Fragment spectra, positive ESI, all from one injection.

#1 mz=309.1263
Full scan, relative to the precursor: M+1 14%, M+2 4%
55.055 0.082 = C4H7+
58.066 0.505 = C3H8N+
58.995 0.247 = C2H3S+
65.039 0.201 = C5H5+
68.050 0.057 = C4H6N+
82.065 0.166 = C5H8N+
83.073 0.046
91.054 0.041 = C7H7+
99.026 1.000 = C5H7S+
103.054 0.168 = C8H7+
116.053 0.161 = C5H10NS+
120.081 0.514 = C8H10N+
206.064 0.057 = C11H12NOS+
309.127 0.958 = C15H21N2O3S+ (precursor)
Annotation?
Ion C15H21N2O3S+, likely [M+H]+ of C15H20N2O3S; structure open. (p = 0.84). Elutes at 1.3 min. Collision energy 53.
Chance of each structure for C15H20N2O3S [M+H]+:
  CC1(C)NC(C(=O)NC(Cc2ccccc2)C(=O)O)CS1 (in silico) 0.20
  none of these 0.80

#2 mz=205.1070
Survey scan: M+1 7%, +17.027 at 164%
55.055 0.046 = C4H7+
57.070 0.175 = C4H9+
59.049 0.060 = C3H7O+
65.039 0.053 = C5H5+
67.054 0.318 = C5H7+
83.049 0.090 = C5H7O+
85.065 1.000 = C5H9O+
91.054 0.037
103.039 0.123 = C4H7O3+
147.044 0.067
159.102 0.098 = C8H15O3+
Identity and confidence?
Ion formula C9H17O5+; adduct and structure open. (p = 1.00). Elutes at 1.3 min. Collision energy 53.

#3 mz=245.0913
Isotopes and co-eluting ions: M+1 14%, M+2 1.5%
58.995 0.039
85.011 0.038
115.054 0.910 = C9H7+
142.065 0.100 = C10H8N+
170.060 1.000 = C11H8NO+
204.105 0.036
245.095 0.042
Best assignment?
Ion C13H13N2O3+, likely [M+H]+ of C13H12N2O3; structure open. (p = 0.94). Elutes at 1.9 min. Collision energy 53.
Chance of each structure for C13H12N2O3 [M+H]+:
  2-[3-(1H-indol-2-yl)prop-2-enoylamino]acetic acid, O=C(O)CNC(=O)C=Cc1cc2ccccc2[nH]1 0.21
  Indolyl-3-acryloylglycine, O=C(O)CNC(=O)C=Cc1c[nH]c2ccccc12 0.18
  none of these 0.61

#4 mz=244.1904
55.055 0.103 = C4H7+
57.070 0.060 = C4H9+
67.054 0.226 = C5H7+
69.070 0.070 = C5H9+
76.039 0.089 = C2H6NO2+
79.054 0.205 = C6H7+
81.070 0.696 = C6H9+
93.070 0.062 = C7H9+
95.049 0.052 = C6H7O+
109.101 0.133 = C8H13+
123.117 1.000 = C9H15+
151.112 0.076 = C10H15O+
169.122 0.172 = C10H17O2+
226.145 0.091
Annotation?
Ion formula C13H26NO3+; adduct and structure open. (p = 0.92). Elutes at 1.3 min. Collision energy 53.

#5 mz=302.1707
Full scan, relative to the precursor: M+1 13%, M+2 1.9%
55.055 0.296 = C4H7+
72.081 1.000 = C4H10N+
84.081 0.121 = C5H10N+
86.060 0.224 = C4H8NO+
92.002 0.381 = C4N2O+•
102.930 0.071
106.018 0.087
114.056 0.188 = C5H8NO2+
118.087 0.272 = C5H12NO2+
134.091 0.074
143.118 0.088 = C7H15N2O+
185.093 0.506 = C8H13N2O3+
189.124 0.598 = C8H17N2O3+
302.172 0.119 = C13H24N3O5+ (precursor)
Annotation?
Ion C13H24N3O5+, likely [M+H]+ of C13H23N3O5; structure open. (p = 0.97). Elutes at 1.7 min. Collision energy 53.
Chance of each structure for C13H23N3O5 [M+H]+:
  CC(=O)NC(C)C(=O)NC(C)C(=O)NC(C(=O)O)C(C)C (in silico) 0.14
  none of these 0.86

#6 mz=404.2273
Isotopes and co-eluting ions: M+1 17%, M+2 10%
69.070 0.112 = C5H9+
79.054 0.199 = C6H7+
81.070 0.127 = C6H9+
91.054 0.679 = C7H7+
92.002 0.222
93.070 0.689 = C7H9+
95.049 0.335 = C6H7O+
105.070 0.308 = C8H9+
107.086 0.522 = C8H11+
119.085 0.216 = C9H11+
133.102 0.146 = C10H13+
135.117 0.703 = C10H15+
175.148 0.307 = C13H19+
193.159 1.000 = C13H21O+
Best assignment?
Ion C19H34NO8+, likely [M+NH4]+ of C19H30O8; structure open. (p = 0.94). Elutes at 1.7 min. Collision energy 53.

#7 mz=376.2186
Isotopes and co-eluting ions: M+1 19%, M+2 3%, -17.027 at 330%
55.055 0.183 = C4H7+
72.081 1.000 = C4H10N+
92.000 0.118 = C4N2O+•
92.006 0.098
114.055 0.136 = C5H8NO2+
143.118 0.060 = C7H15N2O+
160.798 0.047
175.108 0.056 = C7H15N2O3+
185.092 0.067 = C8H13N2O3+
195.246 0.060
284.161 0.525 = C13H22N3O4+
359.193 0.187 = C15H27N4O6+
What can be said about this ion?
Ion C15H30N5O6+, likely [M+NH4]+ of C15H26N4O6; structure open. (p = 0.97). Elutes at 2.5 min. Collision energy 53.
Chance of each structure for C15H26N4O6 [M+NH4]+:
  CC(=O)NC(C)C(=O)NC(C)C(=O)NC(C(=O)NCC(=O)O)C(C)C (in silico) 0.18
  none of these 0.82

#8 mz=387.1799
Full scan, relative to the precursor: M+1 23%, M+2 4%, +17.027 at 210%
69.034 0.044 = C4H5O+
79.054 0.167 = C6H7+
91.054 0.078 = C7H7+
93.070 0.072 = C7H9+
95.049 0.185 = C6H7O+
103.054 0.105 = C8H7+
105.045 0.049
105.070 1.000 = C8H9+
121.065 0.065 = C8H9O+
387.180 0.043 = C22H27O6+ (precursor)
What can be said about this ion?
Ion formula C22H27O6+; adduct and structure open. (p = 0.99). Elutes at 0.9 min. Collision energy 53.

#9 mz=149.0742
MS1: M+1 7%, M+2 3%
60.044 0.081 = C2H6NO+
61.011 1.000 = C2H5S+
72.044 0.500 = C3H6NO+
78.037 0.776 = C2H8NS+
92.005 0.049
102.037 0.894 = C4H8NS+
120.048 0.131 = C4H10NOS+
131.064 0.282 = C5H11N2S+
132.048 0.402 = C5H10NOS+
149.074 0.537 = C5H13N2OS+ (precursor)
What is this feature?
Ion formula C5H13N2OS+; adduct and structure open. (p = 1.00). Elutes at 1.5 min. Collision energy 53.

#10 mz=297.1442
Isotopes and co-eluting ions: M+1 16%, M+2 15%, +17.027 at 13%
67.055 0.125 = C5H7+
80.049 0.233 = C5H6N+
84.081 0.604 = C5H10N+
91.054 0.137 = C7H7+
92.004 0.140
118.065 0.117 = C8H8N+
134.097 1.000 = C9H12N+
146.096 0.133 = C10H12N+
192.102 0.514 = C11H14NO2+
197.129 0.111 = C10H17N2O2+
239.139 0.163 = C12H19N2O3+
255.134 0.177 = C12H19N2O4+
279.134 0.142 = C14H19N2O4+
297.145 0.477 = C14H21N2O5+ (precursor)
Identity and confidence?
Ion C14H21N2O5+, likely [M+H]+ of C14H20N2O5; structure open. (p = 0.96). Elutes at 1.5 min. Collision energy 53.

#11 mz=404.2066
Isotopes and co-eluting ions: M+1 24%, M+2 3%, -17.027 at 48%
69.034 0.213 = C4H5O+
77.039 0.043 = C6H5+
79.054 0.121 = C6H7+
83.049 0.066 = C5H7O+
85.028 0.068 = C4H5O2+
91.054 0.321 = C7H7+
93.070 0.387 = C7H9+
95.049 0.340 = C6H7O+
103.054 0.076 = C8H7+
105.045 0.095
105.070 1.000 = C8H9+
121.065 0.318 = C8H9O+
267.123 0.091 = C14H19O5+
387.180 0.346 = C22H27O6+
Identity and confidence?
Ion C22H30NO6+, likely [M+NH4]+ of C22H26O6; structure open. (p = 0.94). Elutes at 0.9 min. Collision energy 53.
Chance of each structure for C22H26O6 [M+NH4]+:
  Cc1ccc(C2OC3COC(c4ccc(C)cc4)OC3C(C(O)CO)O2)cc1 0.47
  Cc1cccc(C2OC3COC(c4cccc(C)c4)OC3C(C(O)CO)O2)c1 0.06
  Cc1ccccc1C1OC2COC(c3ccccc3C)OC2C(C(O)CO)O1 0.05
  Cc1ccc(C2OCC(C3OC(c4ccc(C)cc4)OC3C(O)CO)O2)cc1 0.04
  none of these 0.38

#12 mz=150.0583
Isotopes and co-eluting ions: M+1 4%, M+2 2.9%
86.060 1.000 = C4H8NO+
90.037 0.053 = C3H8NS+
92.004 0.043
Annotation?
Ion C5H12NO2S+, likely [M+H]+ of C5H11NO2S; structure open. (p = 0.92). Elutes at 2.6 min. Collision energy 53.

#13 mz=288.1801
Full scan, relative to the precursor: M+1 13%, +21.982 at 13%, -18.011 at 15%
55.055 0.319 = C4H7+
67.054 0.305 = C5H7+
76.039 0.407 = C2H6NO2+
79.054 0.318 = C6H7+
81.070 0.178 = C6H9+
91.054 0.212 = C7H7+
93.070 0.314 = C7H9+
95.049 0.217 = C6H7O+
149.133 0.145 = C11H17+
153.127 0.240 = C10H17O+
175.108 0.155
252.160 0.156 = C14H22NO3+
270.170 1.000 = C14H24NO4+
288.180 0.248 = C14H26NO5+ (precursor)
What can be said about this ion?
Ion C14H26NO5+, likely [M+H]+ of C14H25NO5; structure open. (p = 0.78). Elutes at 1.4 min. Collision energy 53.

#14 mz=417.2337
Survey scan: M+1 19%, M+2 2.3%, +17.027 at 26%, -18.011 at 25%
56.050 0.211 = C3H6N+
61.011 0.137
69.070 0.194 = C5H9+
74.060 0.567 = C3H8NO+
86.060 0.109 = C4H8NO+
86.097 1.000 = C5H12N+
92.002 0.240
114.055 0.082 = C5H8NO2+
203.139 0.077 = C9H19N2O3+
298.176 0.081 = C14H24N3O4+
300.191 0.086
310.177 0.252 = C15H24N3O4+
328.186 0.428 = C15H26N3O5+
399.223 0.167
Identity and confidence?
Ion C18H33N4O7+, likely [M+H]+ of C18H32N4O7; structure open. (p = 0.93). Elutes at 2.0 min. Collision energy 53.
Chance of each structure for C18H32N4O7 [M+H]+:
  CCC(C)C(NC(=O)C(NC(=O)C(C)NC(C)=O)C(C)O)C(=O)NC(C)C(=O)O (in silico) 0.17
  none of these 0.83

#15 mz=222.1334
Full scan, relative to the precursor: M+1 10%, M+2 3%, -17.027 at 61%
55.055 0.045 = C4H7+
57.070 0.122 = C4H9+
59.049 0.046 = C3H7O+
67.054 0.234 = C5H7+
83.049 0.099 = C5H7O+
85.065 1.000 = C5H9O+
103.039 0.094 = C4H7O3+
159.102 0.220 = C8H15O3+
181.026 0.053
205.107 0.247 = C9H17O5+
Annotation?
Ion formula C9H20NO5+; adduct and structure open. (p = 0.99). Elutes at 1.3 min. Collision energy 53.

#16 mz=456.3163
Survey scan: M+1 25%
53.003 0.041 = C3HO+
55.018 0.043 = C3H3O+
59.050 1.000 = C3H7O+
84.081 0.053
92.003 0.050
131.070 0.226 = C6H11O3+
158.110 0.042
186.985 0.040
439.291 0.493 = C21H43O9+
456.318 0.284 = C21H46NO9+ (precursor)
What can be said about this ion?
Ion formula probably C21H46NO9+. (p = 0.60). Elutes at 1.3 min. Collision energy 53.

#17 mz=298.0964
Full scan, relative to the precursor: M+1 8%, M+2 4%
61.011 0.117 = C2H5S+
84.081 0.054 = C5H10N+
92.001 0.135 = C4N2O+•
119.036 0.153 = C5H3N4+
119.878 0.066
136.062 1.000 = C5H6N5+
153.936 0.072
160.060 0.058
195.011 0.060
298.096 0.138 = C11H16N5O3S+ (precursor)
What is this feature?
Ion formula C11H16N5O3S+; adduct and structure open. (p = 1.00). Elutes at 2.1 min. Collision energy 53.
Chance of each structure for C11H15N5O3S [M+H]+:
  5'-methylthioadenosine, CSCC1OC(n2cnc3c(N)ncnc32)C(O)C1O 0.07
  2-(6-aminopurin-9-yl)-5-(1-sulfanylethyl)oxolane-3,4-diol, CC(S)C1OC(n2cnc3c(N)ncnc32)C(O)C1O 0.03
  none of these 0.90

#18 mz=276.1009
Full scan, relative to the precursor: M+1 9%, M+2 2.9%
55.055 0.053 = C4H7+
58.066 0.575 = C3H8N+
58.995 0.381 = C2H3S+
65.039 0.157 = C5H5+
70.029 0.111 = C3H4NO+
82.065 0.150 = C5H8N+
86.990 0.053 = C3H3OS+
92.005 0.119
93.070 0.089 = C7H9+
99.026 1.000 = C5H7S+
116.053 0.185 = C5H10NS+
133.061 0.086 = C4H9N2O3+
259.075 0.082 = C10H15N2O4S+
276.101 0.739 = C10H18N3O4S+ (precursor)
Best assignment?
Ion C10H18N3O4S+, likely [M+H]+ of C10H17N3O4S; structure open. (p = 0.97). Elutes at 2.6 min. Collision energy 53.
Chance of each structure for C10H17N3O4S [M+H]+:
  CC1(C)NC(C(=O)NC(CC(N)=O)C(=O)O)CS1 (in silico) 0.17
  none of these 0.83

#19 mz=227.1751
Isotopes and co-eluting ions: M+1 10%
55.055 0.120 = C4H7+
69.070 0.224 = C5H9+
70.065 0.358 = C4H8N+
79.054 0.130 = C6H7+
96.081 0.316 = C6H10N+
100.112 0.146 = C6H14N+
113.107 0.095 = C6H13N2+
114.092 0.304 = C6H12NO+
126.950 0.077
130.086 0.178 = C6H12NO2+
209.165 0.176 = C12H21N2O+
227.175 1.000 = C12H23N2O2+ (precursor)
Annotation?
Ion formula C12H23N2O2+; adduct and structure open. (p = 0.99). Elutes at 1.8 min. Collision energy 53.

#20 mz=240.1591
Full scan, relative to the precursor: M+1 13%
67.054 0.252 = C5H7+
69.070 0.654 = C5H9+
76.039 0.487 = C2H6NO2+
79.054 0.449 = C6H7+
81.070 1.000 = C6H9+
92.002 0.207
95.086 0.376 = C7H11+
105.070 0.396 = C8H9+
107.086 0.202 = C8H11+
123.117 0.674 = C9H15+
147.117 0.430 = C11H15+
165.128 0.376 = C11H17O+
172.097 0.196 = C8H14NO3+
240.160 0.607 = C13H22NO3+ (precursor)
What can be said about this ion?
Ion C13H22NO3+, likely [M+H]+ of C13H21NO3; structure open. (p = 0.72). Elutes at 1.4 min. Collision energy 53.
Chance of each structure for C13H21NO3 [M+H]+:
  CC(C)=CCCC(C)=CCC(=O)NCC(=O)O (in silico) 0.10
  C=C(C)C(CC=C(C)C)CC(=O)NCC(=O)O (in silico) 0.04
  none of these 0.86

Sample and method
Acquired on: Thermo Q Exactive Orbitrap
Run type: pooled QC
This injection: material: Duodenum; chromatography: HILIC; Merck SeQuant ZIC-HILIC (150 x 2.1 mm, 5 µm)
Data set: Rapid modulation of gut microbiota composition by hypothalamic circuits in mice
